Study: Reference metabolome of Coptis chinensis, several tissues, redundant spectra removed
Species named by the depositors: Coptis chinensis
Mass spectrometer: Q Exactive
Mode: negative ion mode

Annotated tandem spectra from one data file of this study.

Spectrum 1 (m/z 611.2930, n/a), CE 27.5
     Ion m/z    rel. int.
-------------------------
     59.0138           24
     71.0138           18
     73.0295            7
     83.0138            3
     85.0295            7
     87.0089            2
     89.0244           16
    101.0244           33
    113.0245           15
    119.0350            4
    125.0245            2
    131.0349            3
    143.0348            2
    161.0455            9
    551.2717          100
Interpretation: Composition C27H47O15-; not identified further.
Peak assignments: 59.0138 C2H3O2-; 71.0138 C3H3O2-; 73.0295 C3H5O2-; 85.0295 C4H5O2-; 89.0244 C3H5O3-; 101.0244 C4H5O3-; 113.0245 C5H5O3-; 119.0350 C4H7O4-; 161.0455 C6H9O5-; 551.2717 C25H43O13- (C2H4O2 lost)

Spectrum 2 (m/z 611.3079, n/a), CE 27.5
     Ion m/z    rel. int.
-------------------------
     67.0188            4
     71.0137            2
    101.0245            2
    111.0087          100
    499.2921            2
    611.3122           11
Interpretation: Composition C31H47O12-; not identified further.
Peak assignments: 111.0087 C5H3O3-; 611.3122 precursor

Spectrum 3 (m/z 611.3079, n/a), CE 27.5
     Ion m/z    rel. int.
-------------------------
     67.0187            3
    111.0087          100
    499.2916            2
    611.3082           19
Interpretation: Composition C31H47O12-; not identified further.
Peak assignments: 111.0087 C5H3O3-; 611.3082 precursor

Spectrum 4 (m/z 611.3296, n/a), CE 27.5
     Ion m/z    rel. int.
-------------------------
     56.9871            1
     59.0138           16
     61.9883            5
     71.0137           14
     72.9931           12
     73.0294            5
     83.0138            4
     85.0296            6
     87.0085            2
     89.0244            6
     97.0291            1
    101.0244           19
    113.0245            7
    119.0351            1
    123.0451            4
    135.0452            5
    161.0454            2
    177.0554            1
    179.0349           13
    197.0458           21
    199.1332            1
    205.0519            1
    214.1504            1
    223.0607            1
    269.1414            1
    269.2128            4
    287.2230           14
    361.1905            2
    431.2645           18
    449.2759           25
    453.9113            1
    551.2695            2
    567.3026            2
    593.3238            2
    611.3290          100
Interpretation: Composition C28H51O14-; not identified further.
Peak assignments: 59.0138 C2H3O2-; 71.0137 C3H3O2-; 72.9931 C2HO3-; 73.0294 C3H5O2-; 83.0138 C4H3O2-; 85.0296 C4H5O2-; 87.0085 C3H3O3-; 89.0244 C3H5O3-; 101.0244 C4H5O3-; 113.0245 C5H5O3-; 119.0351 C4H7O4-; 123.0451 C7H7O2-; 135.0452 C8H7O2-; 161.0454 C6H9O5-; 177.0554 C10H9O3-; 179.0349 C9H7O4-; 197.0458 C9H9O5-; 199.1332 C11H19O3-; 223.0607 C11H11O5-; 269.2128 C16H29O3-; 287.2230 C16H31O4-; 431.2645 C22H39O8- (C6H12O6 lost); 449.2759 C22H41O9- (C6H10O5 lost); 551.2695 C25H43O13- (C3H8O lost); 567.3026 C26H47O13- (C2H4O lost); 611.3290 precursor

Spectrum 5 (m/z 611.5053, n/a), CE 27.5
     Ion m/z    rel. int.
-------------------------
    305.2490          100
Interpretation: Composition C40H67O4-; not identified further.
Peak assignments: 305.2490 C20H33O2-

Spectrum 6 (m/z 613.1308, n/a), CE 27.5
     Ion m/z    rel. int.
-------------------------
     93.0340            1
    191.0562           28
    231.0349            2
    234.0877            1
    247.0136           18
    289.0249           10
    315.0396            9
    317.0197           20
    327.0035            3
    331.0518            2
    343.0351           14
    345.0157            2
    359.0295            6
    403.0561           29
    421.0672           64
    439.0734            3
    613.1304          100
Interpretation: Unknown.

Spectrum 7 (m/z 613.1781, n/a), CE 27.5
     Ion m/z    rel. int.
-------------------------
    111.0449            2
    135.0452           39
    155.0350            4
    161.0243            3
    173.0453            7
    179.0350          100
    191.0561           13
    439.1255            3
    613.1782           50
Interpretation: Ion C27H33O16-, likely [M-H]- of C27H34O16; structure open.
Peak assignments: 135.0452 C8H7O2-; 155.0350 C7H7O4-; 173.0453 C7H9O5-; 179.0350 C9H7O4-; 191.0561 C7H11O6-; 613.1782 precursor

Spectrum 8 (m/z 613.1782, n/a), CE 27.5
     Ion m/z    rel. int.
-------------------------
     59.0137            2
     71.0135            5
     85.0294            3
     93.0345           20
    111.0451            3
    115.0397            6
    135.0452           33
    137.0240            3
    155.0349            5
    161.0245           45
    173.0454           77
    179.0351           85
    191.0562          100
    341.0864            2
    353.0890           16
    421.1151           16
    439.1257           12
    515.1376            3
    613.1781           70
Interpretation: Ion C27H33O16-, likely [M-H]- of C27H34O16; structure open.
Peak assignments: 71.0135 C3H3O2-; 93.0345 C6H5O-; 115.0397 C5H7O3-; 135.0452 C8H7O2-; 155.0349 C7H7O4-; 161.0245 C9H5O3-; 173.0454 C7H9O5-; 179.0351 C9H7O4-; 191.0562 C7H11O6-; 353.0890 C16H17O9-; 421.1151 C20H21O10- (C7H12O6 lost); 439.1257 C20H23O11- (C7H10O5 lost); 613.1781 precursor

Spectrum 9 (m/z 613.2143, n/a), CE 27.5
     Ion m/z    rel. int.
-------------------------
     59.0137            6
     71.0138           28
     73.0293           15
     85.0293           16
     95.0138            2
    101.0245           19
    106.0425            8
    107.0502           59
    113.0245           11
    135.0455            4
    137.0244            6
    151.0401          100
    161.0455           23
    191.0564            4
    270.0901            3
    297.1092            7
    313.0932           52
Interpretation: Composition C28H37O15-; not identified further.
Peak assignments: 59.0137 C2H3O2-; 71.0138 C3H3O2-; 73.0293 C3H5O2-; 85.0293 C4H5O2-; 101.0245 C4H5O3-; 107.0502 C7H7O-; 113.0245 C5H5O3-; 135.0455 C8H7O2-; 137.0244 C7H5O3-; 151.0401 C8H7O3-; 161.0455 C6H9O5-; 313.0932 C14H17O8-

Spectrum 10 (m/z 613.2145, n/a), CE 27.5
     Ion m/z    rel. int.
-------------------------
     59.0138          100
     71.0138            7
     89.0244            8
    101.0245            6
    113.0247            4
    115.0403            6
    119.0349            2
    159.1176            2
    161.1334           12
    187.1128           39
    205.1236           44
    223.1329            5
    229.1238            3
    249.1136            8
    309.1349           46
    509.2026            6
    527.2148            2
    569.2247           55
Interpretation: Composition C28H37O15-; not identified further.
Peak assignments: 59.0138 C2H3O2-; 71.0138 C3H3O2-; 89.0244 C3H5O3-; 101.0245 C4H5O3-; 115.0403 C5H7O3-; 161.1334 C12H17-; 187.1128 C13H15O-; 205.1236 C13H17O2-; 249.1136 C14H17O4-; 309.1349 C16H21O6-; 509.2026 C25H33O11- (C3H4O4 lost); 569.2247 C27H37O13- (CO2 lost)

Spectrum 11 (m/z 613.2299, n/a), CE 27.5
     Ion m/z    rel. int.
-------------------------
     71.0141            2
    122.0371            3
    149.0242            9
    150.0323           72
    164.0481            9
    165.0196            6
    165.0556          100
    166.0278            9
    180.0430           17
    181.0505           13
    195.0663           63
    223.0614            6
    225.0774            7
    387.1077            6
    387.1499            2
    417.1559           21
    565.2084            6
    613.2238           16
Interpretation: Composition C32H37O12-; not identified further.
Peak assignments: 149.0242 C8H5O3-; 150.0323 C8H6O3-•; 165.0196 C8H5O4-; 165.0556 C9H9O3-; 180.0430 C9H8O4-•; 181.0505 C9H9O4-; 195.0663 C10H11O4-; 223.0614 C11H11O5-; 225.0774 C11H13O5-; 387.1077 C20H19O8-; 417.1559 C22H25O8- (C10H12O4 lost); 565.2084 C31H33O10- (CH4O2 lost); 613.2238 precursor

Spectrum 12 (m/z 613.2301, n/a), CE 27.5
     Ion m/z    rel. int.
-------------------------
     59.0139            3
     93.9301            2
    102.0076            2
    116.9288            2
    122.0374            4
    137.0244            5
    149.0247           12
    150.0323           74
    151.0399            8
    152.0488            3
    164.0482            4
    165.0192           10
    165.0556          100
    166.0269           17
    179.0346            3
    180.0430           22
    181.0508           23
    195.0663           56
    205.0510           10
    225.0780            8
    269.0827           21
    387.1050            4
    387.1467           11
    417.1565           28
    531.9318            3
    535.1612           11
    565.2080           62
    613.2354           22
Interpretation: Composition C32H37O12-; not identified further.
Peak assignments: 137.0244 C7H5O3-; 149.0247 C8H5O3-; 150.0323 C8H6O3-•; 151.0399 C8H7O3-; 165.0192 C8H5O4-; 165.0556 C9H9O3-; 166.0269 C8H6O4-•; 180.0430 C9H8O4-•; 181.0508 C9H9O4-; 195.0663 C10H11O4-; 205.0510 C11H9O4-; 269.0827 C16H13O4-; 387.1467 C21H23O7-; 417.1565 C22H25O8- (C10H12O4 lost); 535.1612 C29H27O10- (C3H10O2 lost); 565.2080 C31H33O10- (CH4O2 lost); 613.2354 precursor
